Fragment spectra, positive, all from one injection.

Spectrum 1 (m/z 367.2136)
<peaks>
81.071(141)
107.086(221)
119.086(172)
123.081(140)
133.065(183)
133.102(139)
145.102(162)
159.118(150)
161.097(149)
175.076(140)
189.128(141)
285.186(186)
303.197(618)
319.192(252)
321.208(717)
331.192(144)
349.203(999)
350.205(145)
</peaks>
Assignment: Fragments: 349.203 C20H29O5+, 321.208 C19H29O4+, 303.197 C19H27O3+. Ion formula C20H31O6+; adduct and structure open. Eluted at 413 s.

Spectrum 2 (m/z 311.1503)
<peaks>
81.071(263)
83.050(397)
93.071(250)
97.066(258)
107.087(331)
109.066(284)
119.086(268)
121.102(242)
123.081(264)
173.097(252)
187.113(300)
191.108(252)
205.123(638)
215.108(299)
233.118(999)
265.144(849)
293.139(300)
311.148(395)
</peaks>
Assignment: Fragments: 265.144 C15H21O4+, 233.118 C14H17O3+, 205.123 C13H17O2+. Likely formula C16H22O6 ([M+H]+, ion C16H23O6+). Eluted at 411 s.

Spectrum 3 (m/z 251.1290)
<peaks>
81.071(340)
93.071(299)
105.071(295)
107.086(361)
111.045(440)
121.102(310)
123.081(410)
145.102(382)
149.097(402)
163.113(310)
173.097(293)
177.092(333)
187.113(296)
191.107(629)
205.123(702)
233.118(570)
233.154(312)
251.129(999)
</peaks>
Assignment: Fragment formulas: 205.123 C13H17O2+, 191.107 C12H15O2+. Ion formula C14H19O4+; adduct and structure open. Eluted at 434 s.

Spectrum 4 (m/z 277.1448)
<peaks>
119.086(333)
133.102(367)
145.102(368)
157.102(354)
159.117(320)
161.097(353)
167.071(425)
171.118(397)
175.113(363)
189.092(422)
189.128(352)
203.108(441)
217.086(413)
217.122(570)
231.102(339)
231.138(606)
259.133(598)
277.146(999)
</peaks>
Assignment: Assigned ions: 259.133 C16H19O3+, 231.138 C15H19O2+, 203.108 C13H15O2+, 167.071 C9H11O3+. Ion formula C16H21O4+; adduct and structure open. Eluted at 417 s.

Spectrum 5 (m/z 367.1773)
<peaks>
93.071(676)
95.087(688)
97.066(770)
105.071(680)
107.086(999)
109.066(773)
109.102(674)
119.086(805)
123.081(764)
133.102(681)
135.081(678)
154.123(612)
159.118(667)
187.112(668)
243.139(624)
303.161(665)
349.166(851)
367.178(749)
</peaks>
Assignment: Assigned ions: 349.166 C19H25O6+, 119.086 C9H11+, 107.086 C8H11+. Likely formula C19H26O7 ([M+H]+, ion C19H27O7+). Eluted at 426 s.

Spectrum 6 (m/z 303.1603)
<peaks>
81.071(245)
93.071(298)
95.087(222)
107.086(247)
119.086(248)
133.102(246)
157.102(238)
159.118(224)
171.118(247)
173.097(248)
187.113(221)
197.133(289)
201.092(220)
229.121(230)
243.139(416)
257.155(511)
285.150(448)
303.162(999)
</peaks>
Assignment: Fragment formulas: 285.150 C18H21O3+, 257.155 C17H21O2+, 243.139 C16H19O2+, 93.071 C7H9+. Ion formula C18H23O4+; adduct and structure open. Eluted at 433 s.

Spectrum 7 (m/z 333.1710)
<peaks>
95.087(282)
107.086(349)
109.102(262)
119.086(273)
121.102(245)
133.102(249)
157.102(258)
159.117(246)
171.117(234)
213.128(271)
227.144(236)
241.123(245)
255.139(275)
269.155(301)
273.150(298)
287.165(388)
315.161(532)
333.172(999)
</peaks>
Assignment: Main product ions: 315.161 C19H23O4+, 287.165 C18H23O3+. Ion formula C19H25O5+; adduct and structure open. Eluted at 442 s.

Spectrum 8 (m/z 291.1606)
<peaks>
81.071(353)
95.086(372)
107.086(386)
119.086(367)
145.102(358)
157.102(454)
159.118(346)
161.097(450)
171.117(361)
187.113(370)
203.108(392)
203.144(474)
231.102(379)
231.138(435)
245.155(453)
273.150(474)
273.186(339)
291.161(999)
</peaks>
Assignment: Ion formula C17H23O4+; adduct and structure open. Eluted at 439 s.

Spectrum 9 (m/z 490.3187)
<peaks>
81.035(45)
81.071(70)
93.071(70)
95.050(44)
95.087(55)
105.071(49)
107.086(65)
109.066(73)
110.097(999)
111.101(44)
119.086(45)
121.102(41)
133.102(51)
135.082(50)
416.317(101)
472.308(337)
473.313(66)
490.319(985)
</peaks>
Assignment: Fragments: 472.308 C28H42NO5+, 416.317 C26H42NO3+, 110.097 C7H12N+. Ion formula C28H44NO6+; adduct and structure open. Eluted at 428 s.

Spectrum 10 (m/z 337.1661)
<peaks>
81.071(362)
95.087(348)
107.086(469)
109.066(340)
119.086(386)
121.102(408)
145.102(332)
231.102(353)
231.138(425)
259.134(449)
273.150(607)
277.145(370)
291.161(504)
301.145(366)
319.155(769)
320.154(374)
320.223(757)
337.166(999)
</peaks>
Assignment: Fragment formulas: 319.155 C18H23O5+, 291.161 C17H23O4+, 273.150 C17H21O3+, 259.134 C16H19O3+, 231.138 C15H19O2+, 107.086 C8H11+. Ion formula C18H25O6+; adduct and structure open. Eluted at 428 s.

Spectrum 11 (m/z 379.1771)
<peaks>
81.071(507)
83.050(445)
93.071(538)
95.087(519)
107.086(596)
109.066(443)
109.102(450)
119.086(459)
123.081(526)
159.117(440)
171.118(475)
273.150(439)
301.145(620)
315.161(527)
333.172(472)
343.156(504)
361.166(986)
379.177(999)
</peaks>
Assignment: Fragment formulas: 361.166 C20H25O6+, 301.145 C18H21O4+, 107.086 C8H11+. Likely formula C20H26O7 ([M+H]+, ion C20H27O7+). Eluted at 436 s.
Structure candidates for C20H26O7 [M+H]+, most likely first: Chaparrinone, CC1=CC(=O)C(O)C2(C)C1CC1OC(=O)CC3C(C)C(O)C4(O)OCC13C42 19%; CC1COC2C1C13OC4OC(=O)CC45C(C(C)(C)C)CC(OC1=O)C35C2O 5%; CC1COC2CC34C5CC(C(C)(C)C)C36CC(=O)OC6OC4(C(=O)O5)C12O 4%; something else 72%

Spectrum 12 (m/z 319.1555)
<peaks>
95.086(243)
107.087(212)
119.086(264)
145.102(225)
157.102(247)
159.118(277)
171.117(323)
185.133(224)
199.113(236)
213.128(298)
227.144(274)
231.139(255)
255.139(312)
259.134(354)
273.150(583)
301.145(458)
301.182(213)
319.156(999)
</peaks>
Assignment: Assigned ions: 301.145 C18H21O4+, 273.150 C17H21O3+. Ion formula C18H23O5+; adduct and structure open. Eluted at 419 s.

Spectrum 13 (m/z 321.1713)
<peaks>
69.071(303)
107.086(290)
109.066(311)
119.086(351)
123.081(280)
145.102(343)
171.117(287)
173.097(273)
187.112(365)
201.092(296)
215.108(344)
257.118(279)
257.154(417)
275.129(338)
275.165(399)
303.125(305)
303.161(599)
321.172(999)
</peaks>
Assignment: Assigned ions: 303.161 C18H23O4+, 275.165 C17H23O3+, 257.154 C17H21O2+. Likely formula C18H24O5 ([M+H]+, ion C18H25O5+). Eluted at 418 s.

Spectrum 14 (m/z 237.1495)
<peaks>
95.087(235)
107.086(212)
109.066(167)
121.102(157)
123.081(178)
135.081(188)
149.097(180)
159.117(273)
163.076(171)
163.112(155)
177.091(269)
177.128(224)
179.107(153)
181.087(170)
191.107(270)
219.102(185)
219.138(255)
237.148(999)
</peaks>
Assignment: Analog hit: Dihydroartemisinin | CC1CCC2C(C)C(O)OC3OC4(C)CCC1C32OO4 | [M+H-2H2O]+ | delta -12.0000 | -C. That gives C14H21O3+. The formula is firmer than the structure. Eluted at 423 s.

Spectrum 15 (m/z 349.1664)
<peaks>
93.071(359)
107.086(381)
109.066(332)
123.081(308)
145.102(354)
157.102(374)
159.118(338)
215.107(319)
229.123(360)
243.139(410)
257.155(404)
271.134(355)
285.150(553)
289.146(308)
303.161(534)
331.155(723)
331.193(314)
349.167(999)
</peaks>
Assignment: Assigned ions: 331.155 C19H23O5+, 303.161 C18H23O4+, 285.150 C18H21O3+. Ion formula C19H25O6+; adduct and structure open. Eluted at 425 s.

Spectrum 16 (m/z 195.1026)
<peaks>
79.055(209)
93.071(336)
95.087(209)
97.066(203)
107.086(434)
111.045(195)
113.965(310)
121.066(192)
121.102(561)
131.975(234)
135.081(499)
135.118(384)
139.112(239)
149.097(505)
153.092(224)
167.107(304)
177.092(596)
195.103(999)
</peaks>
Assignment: Fragment formulas: 177.092 C11H13O2+, 149.097 C10H13O+. Ion formula C11H15O3+; adduct and structure open. Eluted at 435 s.

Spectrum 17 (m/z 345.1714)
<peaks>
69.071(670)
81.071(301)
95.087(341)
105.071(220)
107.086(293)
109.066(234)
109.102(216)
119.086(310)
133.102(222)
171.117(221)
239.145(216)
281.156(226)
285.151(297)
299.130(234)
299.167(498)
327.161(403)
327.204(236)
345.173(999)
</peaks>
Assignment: Peaks explained: 327.161 C20H23O4+, 299.167 C19H23O3+, 119.086 C9H11+, 95.087 C7H11+, 81.071 C6H9+, 69.071 C5H9+. Ion formula C20H25O5+; adduct and structure open. Eluted at 425 s.

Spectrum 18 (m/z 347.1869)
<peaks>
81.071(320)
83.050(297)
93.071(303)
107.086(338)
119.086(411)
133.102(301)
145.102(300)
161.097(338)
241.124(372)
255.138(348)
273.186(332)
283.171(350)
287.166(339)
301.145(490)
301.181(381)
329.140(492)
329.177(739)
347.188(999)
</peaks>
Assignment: Ion formula C20H27O5+; adduct and structure open. Eluted at 429 s.

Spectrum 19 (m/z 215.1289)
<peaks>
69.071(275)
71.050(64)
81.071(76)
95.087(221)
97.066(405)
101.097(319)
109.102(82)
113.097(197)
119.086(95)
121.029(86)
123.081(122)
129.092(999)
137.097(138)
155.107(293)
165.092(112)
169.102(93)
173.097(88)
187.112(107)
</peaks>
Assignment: Assigned ions: 129.092 C7H13O2+, 101.097 C6H13O+, 97.066 C6H9O+. Ion formula C11H19O4+; adduct and structure open. Eluted at 440 s.

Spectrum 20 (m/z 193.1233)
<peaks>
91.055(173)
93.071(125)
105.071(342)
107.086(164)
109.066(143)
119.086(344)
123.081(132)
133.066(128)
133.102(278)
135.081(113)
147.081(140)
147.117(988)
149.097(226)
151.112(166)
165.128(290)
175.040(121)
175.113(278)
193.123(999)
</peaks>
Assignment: Main product ions: 147.117 C11H15+, 119.086 C9H11+, 105.071 C8H9+. Ion formula C12H17O2+; adduct and structure open. Eluted at 424 s.

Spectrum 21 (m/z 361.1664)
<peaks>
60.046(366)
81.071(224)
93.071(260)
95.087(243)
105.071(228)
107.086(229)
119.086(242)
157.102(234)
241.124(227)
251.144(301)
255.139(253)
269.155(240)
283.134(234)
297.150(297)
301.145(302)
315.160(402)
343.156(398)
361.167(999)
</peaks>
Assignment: Fragments: 343.156 C20H23O5+, 315.160 C19H23O4+, 301.145 C18H21O4+, 251.144 C18H19O+. Ion formula C20H25O6+; adduct and structure open. Eluted at 425 s.

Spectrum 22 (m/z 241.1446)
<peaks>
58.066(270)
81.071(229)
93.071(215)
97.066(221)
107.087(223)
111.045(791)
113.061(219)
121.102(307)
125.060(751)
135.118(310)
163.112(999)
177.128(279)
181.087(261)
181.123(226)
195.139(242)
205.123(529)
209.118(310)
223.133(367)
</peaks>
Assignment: Fragments: 209.118 C12H17O3+, 205.123 C13H17O2+, 163.112 C11H15O+, 135.118 C10H15+, 125.060 C7H9O2+, 111.045 C6H7O2+. Ion formula C13H21O4+; adduct and structure open. Eluted at 439 s.

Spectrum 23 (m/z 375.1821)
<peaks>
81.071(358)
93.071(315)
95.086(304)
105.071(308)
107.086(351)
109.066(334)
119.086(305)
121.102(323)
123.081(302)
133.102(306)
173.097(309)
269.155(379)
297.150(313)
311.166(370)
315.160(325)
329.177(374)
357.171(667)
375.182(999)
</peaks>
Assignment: Main product ions: 357.171 C21H25O5+, 329.177 C20H25O4+, 311.166 C20H23O3+, 269.155 C18H21O2+. Ion formula C21H27O6+; adduct and structure open. Eluted at 444 s.

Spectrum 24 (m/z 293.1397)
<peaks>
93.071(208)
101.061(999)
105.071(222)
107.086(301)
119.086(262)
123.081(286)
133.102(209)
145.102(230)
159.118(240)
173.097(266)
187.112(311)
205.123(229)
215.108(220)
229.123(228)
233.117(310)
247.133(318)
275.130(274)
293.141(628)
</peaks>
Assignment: Assigned ions: 275.130 C16H19O4+, 187.112 C13H15O+, 173.097 C12H13O+, 119.086 C9H11+, 107.086 C8H11+, 101.061 C5H9O2+. Ion formula C16H21O5+; adduct and structure open. Eluted at 418 s.

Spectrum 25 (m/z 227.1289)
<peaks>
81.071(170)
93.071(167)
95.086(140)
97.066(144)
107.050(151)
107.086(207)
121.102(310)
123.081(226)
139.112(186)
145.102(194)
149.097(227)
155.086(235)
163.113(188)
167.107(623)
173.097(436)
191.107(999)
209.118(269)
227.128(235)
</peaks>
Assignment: Main product ions: 209.118 C12H17O3+, 191.107 C12H15O2+, 173.097 C12H13O+, 167.107 C10H15O2+. Likely formula C12H18O4 ([M+H]+, ion C12H19O4+). Eluted at 430 s.

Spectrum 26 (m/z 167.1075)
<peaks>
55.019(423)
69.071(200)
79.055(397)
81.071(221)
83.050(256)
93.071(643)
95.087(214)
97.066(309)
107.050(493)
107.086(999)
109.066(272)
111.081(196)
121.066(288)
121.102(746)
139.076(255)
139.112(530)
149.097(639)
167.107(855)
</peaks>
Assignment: Main product ions: 107.086 C8H11+, 93.071 C7H9+. Ion formula C10H15O2+; adduct and structure open. Eluted at 431 s.

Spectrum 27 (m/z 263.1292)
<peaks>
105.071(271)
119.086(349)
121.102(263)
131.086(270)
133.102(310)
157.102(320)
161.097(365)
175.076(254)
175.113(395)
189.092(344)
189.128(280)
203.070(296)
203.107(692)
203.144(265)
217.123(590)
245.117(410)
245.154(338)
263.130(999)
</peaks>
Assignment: Assigned ions: 245.117 C15H17O3+, 217.123 C14H17O2+, 203.107 C13H15O2+, 175.113 C12H15O+. Ion formula C15H19O4+; adduct and structure open. Eluted at 440 s.

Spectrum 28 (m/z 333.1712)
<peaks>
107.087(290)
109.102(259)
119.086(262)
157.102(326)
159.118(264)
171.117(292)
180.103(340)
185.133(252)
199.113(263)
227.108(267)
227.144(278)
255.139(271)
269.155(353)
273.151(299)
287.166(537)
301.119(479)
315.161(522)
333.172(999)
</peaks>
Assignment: Assigned ions: 315.161 C19H23O4+, 287.166 C18H23O3+, 269.155 C18H21O2+. Ion formula C19H25O5+; adduct and structure open. Eluted at 420 s.

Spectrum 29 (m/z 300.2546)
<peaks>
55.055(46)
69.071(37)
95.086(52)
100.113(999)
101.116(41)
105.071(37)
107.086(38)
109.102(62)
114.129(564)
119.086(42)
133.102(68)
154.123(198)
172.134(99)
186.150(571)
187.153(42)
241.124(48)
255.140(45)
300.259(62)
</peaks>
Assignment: Fragment formulas: 186.150 C10H20NO2+, 172.134 C9H18NO2+, 154.123 C9H16NO+, 114.129 C7H16N+, 109.102 C8H13+, 100.113 C6H14N+. Ion formula C17H34NO3+; adduct and structure open. Eluted at 446 s.

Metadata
Source given for the study: environmental samples
Sample metadata: extract: PPL solid-phase extraction; material: algae extract 45% in marine DOM; method: laboratory 12
Data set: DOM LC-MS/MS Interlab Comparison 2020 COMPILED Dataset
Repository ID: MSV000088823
